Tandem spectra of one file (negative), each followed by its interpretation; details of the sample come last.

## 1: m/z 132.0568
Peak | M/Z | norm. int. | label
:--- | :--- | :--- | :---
1 | 41.015 | 240 | 
2 | 65.015 | 999 | C3HN2- (loss of C4H5N)
3 | 67.030 | 104 | C3H3N2- (loss of C4H3N)
4 | 91.031 | 183 | C5H3N2- (loss of C2H3N)
5 | 106.041 | 645 | C5H4N3- (loss of C2H2)
-> Composition C7H6N3-; not identified further. tR 19.2 min. Collision energy 77.

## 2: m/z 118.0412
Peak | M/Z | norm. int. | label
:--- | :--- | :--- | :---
1 | 50.004 | 336 | C3N- (loss of C3H4N2)
2 | 64.019 | 863 | C4H2N- (loss of C2H2N2)
3 | 65.015 | 470 | C3HN2- (loss of C3H3N)
4 | 77.015 | 414 | C4HN2- (loss of C2H3N)
5 | 91.030 | 476 | C5H3N2- (loss of HCN)
6 | 100.926 | 710 | 
7 | 118.041 | 999 | C6H4N3- precursor
-> Likely formula C6H5N3 ([M-H]-, ion C6H4N3-). tR 19.2 min. Collision energy 77.
Ranked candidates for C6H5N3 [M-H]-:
5H-pyrrolo[2,3-b]pyrazine, c1cnc2[nH]ccc2n1, p=7%
propane-1,1,3-tricarbonitrile, N#CCCC(C#N)C#N, p=5%
Pyrazolopyrimidine, c1cnc2ccnn2c1, p=3%
none of these, p=85%

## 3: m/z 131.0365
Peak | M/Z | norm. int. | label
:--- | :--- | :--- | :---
1 | 48.968 | 167 | 
2 | 64.007 | 507 | C3N2-•
3 | 65.015 | 492 | C3HN2- (loss of C3H2N2)
4 | 89.014 | 324 | 
5 | 90.010 | 395 | C4N3- (loss of C2H3N)
6 | 101.021 | 201 | 
7 | 131.036 | 999 | C6H3N4- precursor
-> Composition C6H3N4-; not identified further. Class: Organonitrogen compounds. tR 19.2 min. Collision energy 77.

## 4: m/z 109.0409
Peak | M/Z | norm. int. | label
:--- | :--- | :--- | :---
1 | 41.999 | 57 | CNO- (loss of C4H5N)
2 | 50.004 | 145 | C3N- (loss of C2H5NO)
3 | 58.030 | 145 | 
4 | 67.030 | 999 | C3H3N2- (loss of C2H2O)
5 | 75.110 | 41 | 
6 | 82.030 | 221 | C4H4NO- (loss of HCN)
7 | 109.041 | 449 | C5H5N2O- precursor
-> Likely formula C5H6N2O ([M-H]-, ion C5H5N2O-). tR 19.2 min. Collision energy 77.
Ranked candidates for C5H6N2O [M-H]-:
N-[(Z)-2-cyanoethenyl]acetamide, CC(=O)NC=CC#N, p=31%
N-(1-cyanoethenyl)acetamide, C=C(C#N)NC(C)=O, p=12%
1-Acetylimidazole, CC(=O)n1ccnc1, p=4%
none of these, p=53%

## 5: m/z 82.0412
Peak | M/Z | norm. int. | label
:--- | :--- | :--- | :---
1 | 40.019 | 358 | C2H2N- (loss of CH2N2)
2 | 41.015 | 967 | 
3 | 66.010 | 279 | 
4 | 82.041 | 999 | C3H4N3- precursor
-> Composition C3H4N3-; not identified further. tR 19.2 min. Collision energy 77.

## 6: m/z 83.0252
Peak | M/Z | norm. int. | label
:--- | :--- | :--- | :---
1 | 40.007 | 57 | 
2 | 40.019 | 64 | C2H2N- (loss of HNCO)
3 | 41.015 | 327 | 
4 | 41.999 | 137 | CNO- (loss of C2H3N)
5 | 65.015 | 26 | C3HN2- (loss of H2O)
6 | 68.002 | 42 | C2N2O-•
7 | 83.025 | 999 | C3H3N2O- precursor
-> Likely formula C3H4N2O ([M-H]-, ion C3H3N2O-). tR 19.2 min. Collision energy 77.
Ranked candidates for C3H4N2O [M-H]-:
N-cyanoacetamide, CC(=O)NC#N, p=31%
none of these, p=69%

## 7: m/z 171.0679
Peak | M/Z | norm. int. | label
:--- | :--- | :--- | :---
1 | 65.015 | 663 | C3HN2-
2 | 105.046 | 204 | C6H5N2- (loss of C3H2N2)
3 | 130.041 | 261 | C7H4N3- (loss of C2H3N)
4 | 144.057 | 450 | C8H6N3- (loss of HCN)
5 | 171.068 | 999 | C9H7N4- precursor
-> Composition C9H7N4-; not identified further. tR 19.2 min. Collision energy 77.

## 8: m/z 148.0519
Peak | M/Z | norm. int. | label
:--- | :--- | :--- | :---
1 | 65.015 | 999 | C3HN2- (loss of C4H5NO)
2 | 103.957 | 831 | 
3 | 106.041 | 636 | C5H4N3- (loss of C2H2O)
4 | 148.052 | 558 | C7H6N3O- precursor
-> Likely formula C7H7N3O ([M-H]-, ion C7H6N3O-). tR 19.2 min. Collision energy 77.
Ranked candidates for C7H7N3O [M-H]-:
5-methyl-1H-pyrazolo[1,5-a]pyrimidin-7-one, Cc1cc(=O)n2[nH]ccc2n1, p=10%
4-amino-6-methyl-2-oxo-1H-pyridine-3-carbonitrile, Cc1cc(N)c(C#N)c(=O)[nH]1, p=3%
none of these, p=87%

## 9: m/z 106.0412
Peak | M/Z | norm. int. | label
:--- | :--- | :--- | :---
1 | 41.015 | 532 | 
2 | 64.007 | 16 | 
3 | 64.019 | 64 | C4H2N- (loss of CH2N2)
4 | 65.015 | 85 | C3HN2- (loss of C2H3N)
5 | 79.031 | 7 | 
6 | 106.041 | 999 | C5H4N3- precursor
-> Composition C5H4N3-; not identified further. tR 19.2 min. Collision energy 77.

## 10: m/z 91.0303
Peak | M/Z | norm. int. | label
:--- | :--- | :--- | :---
1 | 40.019 | 79 | 
2 | 50.004 | 307 | C3N- (loss of C2H3N)
3 | 51.989 | 31 | 
4 | 64.007 | 37 | C3N2-•
5 | 64.019 | 133 | C4H2N- (loss of HCN)
6 | 91.030 | 999 | C5H3N2- precursor
-> Composition C5H3N2-; not identified further. tR 19.2 min. Collision energy 77.

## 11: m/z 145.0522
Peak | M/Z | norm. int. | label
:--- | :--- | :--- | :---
1 | 50.004 | 78 | C3N- (loss of C4H5N3)
2 | 64.020 | 100 | C4H2N- (loss of C3H3N3)
3 | 65.015 | 123 | C3HN2- (loss of C4H4N2)
4 | 77.015 | 136 | C4HN2- (loss of C3H4N2)
5 | 118.041 | 999 | C6H4N3- (loss of HCN)
6 | 118.915 | 56 | 
7 | 145.052 | 217 | C7H5N4- precursor
-> Likely formula C7H6N4 ([M-H]-, ion C7H5N4-). tR 19.3 min. Collision energy 77.

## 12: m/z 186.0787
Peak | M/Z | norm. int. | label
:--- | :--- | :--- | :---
1 | 65.015 | 708 | C3HN2-
2 | 121.052 | 905 | C5H5N4- (loss of C4H3N)
3 | 144.057 | 519 | C8H6N3- (loss of CH2N2)
4 | 159.068 | 903 | C8H7N4- (loss of HCN)
5 | 186.079 | 999 | C9H8N5- precursor
-> Likely formula C9H9N5 ([M-H]-, ion C9H8N5-). tR 19.3 min. Collision energy 77.

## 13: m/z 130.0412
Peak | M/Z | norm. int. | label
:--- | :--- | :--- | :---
1 | 64.007 | 172 | C3N2-•
2 | 65.015 | 456 | C3HN2- (loss of C4H3N)
3 | 88.007 | 61 | 
4 | 89.015 | 144 | 
5 | 103.030 | 58 | 
6 | 130.041 | 999 | C7H4N3- precursor
-> Composition C7H4N3-; not identified further. tR 19.3 min. Collision energy 77.

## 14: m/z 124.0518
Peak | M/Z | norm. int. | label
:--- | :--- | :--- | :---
1 | 41.015 | 999 | 
2 | 65.015 | 90 | C3HN2- (loss of C2H5NO)
3 | 66.010 | 151 | 
4 | 82.030 | 353 | C4H4NO- (loss of CH2N2)
5 | 82.041 | 814 | C3H4N3- (loss of C2H2O)
6 | 89.950 | 58 | 
7 | 124.052 | 596 | C5H6N3O- precursor
-> Composition C5H6N3O-; not identified further. tR 19.3 min. Collision energy 77.

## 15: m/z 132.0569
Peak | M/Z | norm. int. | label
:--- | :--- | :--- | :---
1 | 50.004 | 147 | C3N- (loss of C4H6N2)
2 | 65.015 | 357 | C3HN2- (loss of C4H5N)
3 | 67.030 | 889 | C3H3N2- (loss of C4H3N)
4 | 81.046 | 331 | 
5 | 91.030 | 999 | C5H3N2- (loss of C2H3N)
6 | 105.046 | 406 | C6H5N2- (loss of HCN)
7 | 111.990 | 92 | 
8 | 132.057 | 903 | C7H6N3- precursor
-> Composition C7H6N3-; not identified further. tR 19.3 min. Collision energy 77.

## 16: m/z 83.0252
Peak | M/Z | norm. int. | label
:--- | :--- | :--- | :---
1 | 40.007 | 74 | 
2 | 40.019 | 107 | C2H2N- (loss of HNCO)
3 | 41.015 | 404 | 
4 | 41.999 | 166 | CNO- (loss of C2H3N)
5 | 65.999 | 15 | 
6 | 68.002 | 66 | C2N2O-•
7 | 83.025 | 999 | C3H3N2O- precursor
-> Composition C3H3N2O-; not identified further. tR 19.3 min. Collision energy 77.

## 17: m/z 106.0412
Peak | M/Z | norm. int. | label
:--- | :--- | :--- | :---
1 | 41.015 | 297 | 
2 | 64.019 | 60 | C4H2N- (loss of CH2N2)
3 | 65.015 | 65 | C3HN2- (loss of C2H3N)
4 | 106.041 | 999 | C5H4N3- precursor
-> Composition C5H4N3-; not identified further. tR 19.3 min. Collision energy 77.

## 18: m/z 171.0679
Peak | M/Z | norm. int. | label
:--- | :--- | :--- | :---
1 | 44.037 | 160 | 
2 | 64.007 | 146 | C3N2-•
3 | 65.015 | 670 | C3HN2-
4 | 142.161 | 164 | 
5 | 144.057 | 348 | C8H6N3- (loss of HCN)
6 | 171.068 | 999 | C9H7N4- precursor
-> Best ion formula, uncertain: C9H7N4-. tR 19.3 min. Collision energy 77.

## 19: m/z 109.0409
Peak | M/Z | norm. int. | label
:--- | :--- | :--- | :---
1 | 40.019 | 63 | C2H2N- (loss of C3H3NO)
2 | 44.014 | 45 | CH2NO- (loss of C4H3N)
3 | 50.004 | 111 | C3N- (loss of C2H5NO)
4 | 58.030 | 124 | 
5 | 67.030 | 999 | C3H3N2- (loss of C2H2O)
6 | 68.014 | 55 | C3H2NO- (loss of C2H3N)
7 | 82.030 | 231 | C4H4NO- (loss of HCN)
8 | 109.041 | 685 | C5H5N2O- precursor
-> Likely formula C5H6N2O ([M-H]-, ion C5H5N2O-). tR 19.3 min. Collision energy 77.
Ranked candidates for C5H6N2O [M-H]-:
N-[(Z)-2-cyanoethenyl]acetamide, CC(=O)NC=CC#N, p=29%
N-(1-cyanoethenyl)acetamide, C=C(C#N)NC(C)=O, p=8%
none of these, p=63%

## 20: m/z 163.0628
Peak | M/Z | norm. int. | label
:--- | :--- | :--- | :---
1 | 41.015 | 219 | 
2 | 60.069 | 200 | 
3 | 82.041 | 429 | C3H4N3- (loss of C4H3NO)
4 | 120.046 | 196 | 
5 | 121.052 | 999 | C5H5N4- (loss of C2H2O)
-> Likely formula C7H8N4O ([M-H]-, ion C7H7N4O-). tR 19.3 min. Collision energy 77.

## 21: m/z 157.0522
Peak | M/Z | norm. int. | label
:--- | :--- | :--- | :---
1 | 45.911 | 101 | 
2 | 50.079 | 99 | 
3 | 52.002 | 96 | 
4 | 59.014 | 484 | 
5 | 65.015 | 296 | C3HN2- (loss of C5H4N2)
6 | 89.015 | 278 | 
7 | 91.030 | 146 | C5H3N2- (loss of C3H2N2)
8 | 115.030 | 253 | 
9 | 130.041 | 999 | C7H4N3- (loss of HCN)
10 | 157.052 | 622 | C8H5N4- precursor
-> Likely formula C8H6N4 ([M-H]-, ion C8H5N4-). tR 19.3 min. Collision energy 77.
Ranked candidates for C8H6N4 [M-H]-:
[3-(cyanoamino)phenyl]cyanamide, N#CNc1cccc(NC#N)c1, p=6%
[2-(cyanoamino)phenyl]cyanamide, N#CNc1ccccc1NC#N, p=6%
quinoxaline-2,3-diimine, N=C1N=c2ccccc2=NC1=N, p=5%
[4-(cyanoamino)phenyl]cyanamide, N#CNc1ccc(NC#N)cc1, p=4%
none of these, p=79%

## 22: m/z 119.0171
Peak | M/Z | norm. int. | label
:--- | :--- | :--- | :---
1 | 42.927 | 33 | 
2 | 59.967 | 101 | 
3 | 60.975 | 160 | CHOS- (loss of C3H6O)
4 | 65.014 | 48 | 
5 | 71.918 | 33 | 
6 | 76.970 | 725 | CHO2S- (loss of C3H6)
7 | 101.007 | 99 | C4H5OS- (loss of H2O)
8 | 119.017 | 999 | C4H7O2S- precursor
-> Best ion formula, uncertain: C4H7O2S-. tR 19.3 min. Collision energy 77.

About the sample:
Organism or sample type: Escherichia coli
Acquired on: Thermo Orbitrap Exploris 240
Sample: material: bacterial cell pellet; time: 0 h; strain: clinical isolate; dose: 4x MIC
Study: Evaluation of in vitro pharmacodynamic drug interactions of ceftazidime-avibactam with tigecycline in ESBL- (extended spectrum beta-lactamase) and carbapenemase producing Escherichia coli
